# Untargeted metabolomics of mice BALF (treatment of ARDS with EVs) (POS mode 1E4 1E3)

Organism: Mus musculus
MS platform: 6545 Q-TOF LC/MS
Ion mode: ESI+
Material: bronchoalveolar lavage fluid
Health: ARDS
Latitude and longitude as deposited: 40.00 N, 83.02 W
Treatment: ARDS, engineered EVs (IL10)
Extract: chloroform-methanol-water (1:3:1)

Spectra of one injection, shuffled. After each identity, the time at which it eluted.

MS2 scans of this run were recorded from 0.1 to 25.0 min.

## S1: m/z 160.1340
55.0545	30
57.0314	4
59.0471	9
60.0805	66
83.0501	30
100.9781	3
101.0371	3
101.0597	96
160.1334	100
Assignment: The ion is C8H18NO2+. (p = 1.00). Elutes at 1.6 min.
Annotated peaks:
  55.0545: C4H7+ (C4H11NO2 lost)
  60.0805: C3H10N+ (C5H8O2 lost)
  83.0501: C5H7O+ (C3H11NO lost)
  101.0597: C5H9O2+ (C3H9N lost)
  160.1334: C8H18NO2+ (precursor)

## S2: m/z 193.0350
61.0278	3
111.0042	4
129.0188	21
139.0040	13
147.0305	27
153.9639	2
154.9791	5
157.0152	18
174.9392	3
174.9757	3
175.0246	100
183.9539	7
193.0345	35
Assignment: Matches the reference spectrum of Citric acid. Formula C6H8O7, ion [M+H]+, structure O=C(O)CC(O)(CC(=O)O)C(=O)O. Belongs to Organic acids and derivatives > Carboxylic acids and derivatives. Elutes at 2.5 min.
Annotated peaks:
  129.0188: C5H5O4+ (CH2O2 + H2O lost)
  175.0246: C6H7O6+ (H2O lost)
  193.0345: C6H9O7+ (precursor)

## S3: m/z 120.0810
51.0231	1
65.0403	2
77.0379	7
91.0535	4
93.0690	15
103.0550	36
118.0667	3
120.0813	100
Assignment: The ion is C8H10N+. (p = 1.00). Elutes at 4.2 min.
Annotated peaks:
  77.0379: C6H5+ (C2H5N lost)
  91.0535: C7H7+ (CH3N lost)
  93.0690: C7H9+ (HCN lost)
  103.0550: C8H7+ (NH3 lost)
  120.0813: C8H10N+ (precursor)

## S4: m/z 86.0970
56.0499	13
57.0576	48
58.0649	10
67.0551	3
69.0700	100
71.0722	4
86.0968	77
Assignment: Likely formula C5H11N ([M+H]+, ion C5H12N+). (p = 0.82). Elutes at 2.8 min.
Annotated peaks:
  56.0499: C3H6N+ (C2H6 lost)
  58.0649: C3H8N+ (C2H4 lost)
  69.0700: C5H9+ (NH3 lost)
  86.0968: C5H12N+ (precursor)

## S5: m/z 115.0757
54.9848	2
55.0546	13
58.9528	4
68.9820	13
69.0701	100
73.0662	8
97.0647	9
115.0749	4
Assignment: Likely formula C6H10O2 ([M+H]+, ion C6H11O2+). Class: Lactones. (p = 0.93). Elutes at 6.1 min.
Annotated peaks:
  55.0546: C4H7+ (C2H4O2 lost)
  69.0701: C5H9+ (CH2O2 lost)
  73.0662: C4H9O+ (C2H2O lost)
  97.0647: C6H9O+ (H2O lost)
  115.0749: C6H11O2+ (precursor)
Chance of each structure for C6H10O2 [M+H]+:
  Caprolactone, O=C1CCCCCO1 (38%)
  5-Hexanolide, CC1CCCC(=O)O1 (7%)
  Gamma-Caprolactone, CCC1CCC(=O)O1 (5%)
  something else (50%)

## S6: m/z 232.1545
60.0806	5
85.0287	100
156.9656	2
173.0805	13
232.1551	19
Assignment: Lipid: CAR 4:0 (C11H21NO4, [M+H]+). Elutes at 4.1 min.
Annotated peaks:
  60.0806: C3H10N+ (C8H12O4 lost)
  85.0287: C4H5O2+ (C7H17NO2 lost)
  173.0805: C8H13O4+ (C3H9N lost)
  232.1551: C11H22NO4+ (precursor)

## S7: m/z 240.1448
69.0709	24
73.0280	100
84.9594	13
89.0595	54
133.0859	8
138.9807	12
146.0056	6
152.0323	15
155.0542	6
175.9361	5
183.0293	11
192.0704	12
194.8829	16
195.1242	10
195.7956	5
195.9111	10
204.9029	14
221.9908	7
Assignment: The ion is C9H22NO6+. This ion alone may not settle the call. (p = 0.95). Elutes at 5.8 min.
Annotated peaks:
  69.0709: C5H9+ (C4H13NO6 lost)
  73.0280: C3H5O2+ (C6H17NO4 lost)
  89.0595: C4H9O2+ (C5H13NO4 lost)
  133.0859: C6H13O3+ (C3H9NO3 lost)
  155.0542: C4H11O6+ (C5H11N lost)
  195.1242: C8H19O5+ (CH3NO lost)

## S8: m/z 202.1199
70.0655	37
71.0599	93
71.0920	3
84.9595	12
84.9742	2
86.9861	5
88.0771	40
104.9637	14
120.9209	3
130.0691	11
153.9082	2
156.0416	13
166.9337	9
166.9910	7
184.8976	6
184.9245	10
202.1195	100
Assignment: Likely formula C8H15N3O3 ([M+H]+, ion C8H16N3O3+). (p = 0.92). Elutes at 2.7 min.
Annotated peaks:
  70.0655: C4H8N+ (C4H8N2O3 lost)
  71.0599: C3H7N2+ (C5H9NO3 lost)
  88.0771: C4H10NO+ (C4H6N2O2 lost)
  202.1195: C8H16N3O3+ (precursor)
Chance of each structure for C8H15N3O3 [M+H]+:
  2-Oxo-5-(3,3-dimethylguanidine-1-yl)pentanoic acid, CN(C)C(N)=NCCCC(=O)C(=O)O (44%)
  something else (56%)

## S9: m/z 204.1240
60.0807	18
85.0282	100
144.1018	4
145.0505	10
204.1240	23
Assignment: The ion is C9H18NO4+. Class: Carboxylic acids and derivatives. (p = 1.00). Elutes at 1.8 min.
Annotated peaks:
  60.0807: C3H10N+ (C6H8O4 lost)
  85.0282: C4H5O2+ (C5H13NO2 lost)
  145.0505: C6H9O4+ (C3H9N lost)
  204.1240: C9H18NO4+ (precursor)

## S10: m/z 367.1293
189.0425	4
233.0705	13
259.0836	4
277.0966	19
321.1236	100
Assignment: Ion C20H19N2O5+; neutral C20H18N2O5, RDBE 13; structure open. Elutes at 6.3 min.
Annotated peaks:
  233.0705: C15H9N2O+ (C5H10O4 lost)
  277.0966: C17H13N2O2+ (C3H6O3 lost)
  321.1236: C19H17N2O3+ (CH2O2 lost)

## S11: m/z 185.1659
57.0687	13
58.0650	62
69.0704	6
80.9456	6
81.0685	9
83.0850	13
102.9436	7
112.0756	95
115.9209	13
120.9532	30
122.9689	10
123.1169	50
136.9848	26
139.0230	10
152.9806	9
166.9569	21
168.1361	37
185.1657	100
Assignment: The ion is C10H21N2O+. (p = 1.00). Elutes at 2.7 min.
Annotated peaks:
  58.0650: C3H8N+ (C7H13NO lost)
  69.0704: C5H9+ (C5H12N2O lost)
  83.0850: C6H11+ (C4H10N2O lost)
  112.0756: C6H10NO+ (C4H11N lost)
  123.1169: C9H15+ (CH6N2O lost)
  185.1657: C10H21N2O+ (precursor)

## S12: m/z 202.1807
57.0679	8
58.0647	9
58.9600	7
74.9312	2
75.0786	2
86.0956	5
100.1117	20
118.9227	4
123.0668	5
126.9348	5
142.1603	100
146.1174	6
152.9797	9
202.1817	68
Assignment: Likely formula C11H23NO2 ([M+H]+, ion C11H24NO2+). Class: Carboxylic acids and derivatives. (p = 0.95). Elutes at 6.3 min.
Annotated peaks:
  58.0647: C3H8N+ (C8H16O2 lost)
  86.0956: C5H12N+ (C6H12O2 lost)
  100.1117: C6H14N+ (C5H10O2 lost)
  142.1603: C9H20N+ (C2H4O2 lost)
  146.1174: C7H16NO2+ (C4H8 lost)
  202.1817: C11H24NO2+ (precursor)

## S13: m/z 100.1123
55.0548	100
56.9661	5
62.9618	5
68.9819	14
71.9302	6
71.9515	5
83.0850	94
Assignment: The ion is C6H14N+. (p = 1.00). Elutes at 3.5 min.
Annotated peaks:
  55.0548: C4H7+ (C2H7N lost)
  83.0850: C6H11+ (NH3 lost)

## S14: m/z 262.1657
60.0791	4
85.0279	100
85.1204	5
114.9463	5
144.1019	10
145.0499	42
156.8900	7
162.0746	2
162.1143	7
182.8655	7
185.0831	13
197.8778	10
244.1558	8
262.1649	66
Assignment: CAR 5:0;O, C12H23NO5, [M+H]+; acylcarnitine by its class-specific fragments. Elutes at 3.4 min.
Annotated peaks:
  85.0279: C4H5O2+ (C8H19NO3 lost)
  144.1019: C7H14NO2+ (C5H10O3 lost)
  145.0499: C6H9O4+ (C6H15NO lost)
  244.1558: C12H22NO4+ (H2O lost)
  262.1649: C12H24NO5+ (precursor)

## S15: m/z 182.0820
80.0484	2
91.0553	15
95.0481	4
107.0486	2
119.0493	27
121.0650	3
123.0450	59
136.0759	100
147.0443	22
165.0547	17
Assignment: The ion is C9H12NO3+. Class: Carboxylic acids and derivatives. (p = 1.00). Elutes at 2.8 min.
Annotated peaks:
  91.0553: C7H7+ (C2H5NO3 lost)
  119.0493: C8H7O+ (CH5NO2 lost)
  123.0450: C7H7O2+ (C2H5NO lost)
  136.0759: C8H10NO+ (CH2O2 lost)
  147.0443: C9H7O2+ (H2O + NH3 lost)
  165.0547: C9H9O3+ (NH3 lost)

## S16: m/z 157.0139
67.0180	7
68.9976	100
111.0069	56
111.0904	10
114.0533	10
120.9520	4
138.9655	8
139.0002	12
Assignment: Likely formula C6H4O5 ([M+H]+, ion C6H5O5+). (p = 0.96). Elutes at 2.4 min.
Annotated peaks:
  67.0180: C4H3O+ (C2H2O4 lost)
  68.9976: C3HO2+ (C3H4O3 lost)
  111.0069: C5H3O3+ (CH2O2 lost)
Chance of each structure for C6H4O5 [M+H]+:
  4-hydroxy-6-oxopyran-2-carboxylic acid, O=C(O)c1cc(O)cc(=O)o1 (9%)
  2-hydroxy-6-oxopyran-4-carboxylic acid, O=C(O)c1cc(O)oc(=O)c1 (9%)
  4-hydroxy-6-oxopyran-3-carboxylic acid, O=C(O)c1coc(=O)cc1O (6%)
  something else (76%)

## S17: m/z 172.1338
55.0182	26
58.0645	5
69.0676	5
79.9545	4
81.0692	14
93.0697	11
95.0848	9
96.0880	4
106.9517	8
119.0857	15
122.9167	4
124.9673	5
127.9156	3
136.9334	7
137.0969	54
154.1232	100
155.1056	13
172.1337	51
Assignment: [M+H]+ of C9H17NO2. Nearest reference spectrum gabapentin, NCC1(CC(=O)O)CCCCC1; the fit is partial, so an isomer is as likely. (Carboxylic acids and derivatives). Elutes at 5.8 min.
Annotated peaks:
  55.0182: C3H3O+ (C6H15NO lost)
  93.0697: C7H9+ (C2H9NO2 lost)
  95.0848: C7H11+ (C2H7NO2 lost)
  119.0857: C9H11+ (2 H2O + NH3 lost)
  137.0969: C9H13O+ (H2O + NH3 lost)
  154.1232: C9H16NO+ (H2O lost)
  172.1337: C9H18NO2+ (precursor)

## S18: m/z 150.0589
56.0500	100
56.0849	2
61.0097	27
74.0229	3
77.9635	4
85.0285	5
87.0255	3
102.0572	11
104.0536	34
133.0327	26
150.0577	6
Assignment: Level 2: Methionine | C5H11NO2S | [M+H]+ | CSCCC(N)C(=O)O. Compound class: Organic acids and derivatives > Carboxylic acids and derivatives. Elutes at 2.0 min.
Annotated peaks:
  56.0500: C3H6N+ (C2H6O2S lost)
  61.0097: C2H5S+ (C3H7NO2 lost)
  74.0229: C2H4NO2+ (C3H8S lost)
  85.0285: C4H5O2+ (CH7NS lost)
  87.0255: C4H7S+ (CH5NO2 lost)
  104.0536: C4H10NS+ (CH2O2 lost)
  133.0327: C5H9O2S+ (NH3 lost)
  150.0577: C5H12NO2S+ (precursor)

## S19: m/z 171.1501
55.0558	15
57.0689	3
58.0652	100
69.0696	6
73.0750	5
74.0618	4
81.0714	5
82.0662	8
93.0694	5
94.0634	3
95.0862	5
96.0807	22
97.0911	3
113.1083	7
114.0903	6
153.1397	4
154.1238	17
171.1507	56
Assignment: Likely formula C9H18N2O ([M+H]+, ion C9H19N2O+). (p = 0.96). Elutes at 2.5 min.
Annotated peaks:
  58.0652: C3H8N+ (C6H11NO lost)
  69.0696: C5H9+ (C4H10N2O lost)
  82.0662: C5H8N+ (C4H11NO lost)
  93.0694: C7H9+ (C2H10N2O lost)
  95.0862: C7H11+ (C2H8N2O lost)
  96.0807: C6H10N+ (C3H9NO lost)
  113.1083: C6H13N2+ (C3H6O lost)
  153.1397: C9H17N2+ (H2O lost)
  154.1238: C9H16NO+ (NH3 lost)
  171.1507: C9H19N2O+ (precursor)
Chance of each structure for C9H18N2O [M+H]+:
  CC1(C)CC(=NO)CC(C)(C)N1 (38%)
  something else (62%)

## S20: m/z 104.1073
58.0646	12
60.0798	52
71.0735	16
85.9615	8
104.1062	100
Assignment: The ion is C5H14NO+. Class: Organonitrogen compounds. (p = 0.95). Elutes at 1.8 min.
Annotated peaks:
  58.0646: C3H8N+ (C2H6O lost)
  60.0798: C3H10N+ (C2H4O lost)
  104.1062: C5H14NO+ (precursor)

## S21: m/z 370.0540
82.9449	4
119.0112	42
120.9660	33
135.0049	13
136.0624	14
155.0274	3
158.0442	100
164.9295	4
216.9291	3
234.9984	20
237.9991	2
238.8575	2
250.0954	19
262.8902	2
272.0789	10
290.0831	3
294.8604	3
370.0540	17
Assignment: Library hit: adenosine 5'-monophosphate; C10H14N5O7P; [M+Na]+; Nc1ncnc2c1ncn2C1OC(COP(=O)(O)O)C(O)C1O. Class: Purine nucleotides. Elutes at 2.1 min.
Annotated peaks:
  136.0624: C5H6N5+ protonated adenine
  370.0540: C10H14N5NaO7P+ (precursor)

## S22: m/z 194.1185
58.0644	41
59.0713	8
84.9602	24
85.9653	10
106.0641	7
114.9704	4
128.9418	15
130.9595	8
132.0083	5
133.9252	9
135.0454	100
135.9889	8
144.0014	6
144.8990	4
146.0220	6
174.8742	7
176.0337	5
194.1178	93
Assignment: Likely formula C11H15NO2 ([M+H]+, ion C11H16NO2+). (p = 0.98). Elutes at 3.5 min.
Annotated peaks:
  58.0644: C3H8N+ (C8H8O2 lost)
  135.0454: C8H7O2+ (C3H9N lost)
  194.1178: C11H16NO2+ (precursor)

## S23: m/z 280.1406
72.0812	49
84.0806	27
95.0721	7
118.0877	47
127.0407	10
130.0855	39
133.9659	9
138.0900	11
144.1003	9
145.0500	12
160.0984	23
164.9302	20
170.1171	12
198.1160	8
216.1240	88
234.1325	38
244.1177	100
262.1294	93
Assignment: Likely formula C11H21NO7 ([M+H]+, ion C11H22NO7+). Class: Carboxylic acids and derivatives. (p = 0.95). Elutes at 1.9 min.
Annotated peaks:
  72.0812: C4H10N+
  84.0806: C5H10N+ (C6H12O7 lost)
  118.0877: C5H12NO2+ (C6H10O5 lost)
  130.0855: C6H12NO2+ (C5H10O5 lost)
  145.0500: C6H9O4+ (C5H13NO3 lost)
  160.0984: C7H14NO3+ (C4H8O4 lost)
  170.1171: C9H16NO2+ (C2H6O5 lost)
  216.1240: C10H18NO4+ (CH2O2 + H2O lost)
  234.1325: C10H20NO5+ (CH2O2 lost)
  244.1177: C11H18NO5+ (2 H2O lost)
  262.1294: C11H20NO6+ (H2O lost)
Chance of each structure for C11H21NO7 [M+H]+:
  N-(1-Deoxy-1-fructosyl)valine, CC(C)C(NCC1(O)OC(CO)C(O)C1O)C(=O)O (15%)
  CC(C)C(NCC(=O)C(O)C(O)C(O)CO)C(=O)O (8%)
  N-(1-deoxy-fructopyranos-1-yl)-valine betaine, CC(C)C(NCC1(O)OCC(O)C(O)C1O)C(=O)O (7%)
  something else (70%)
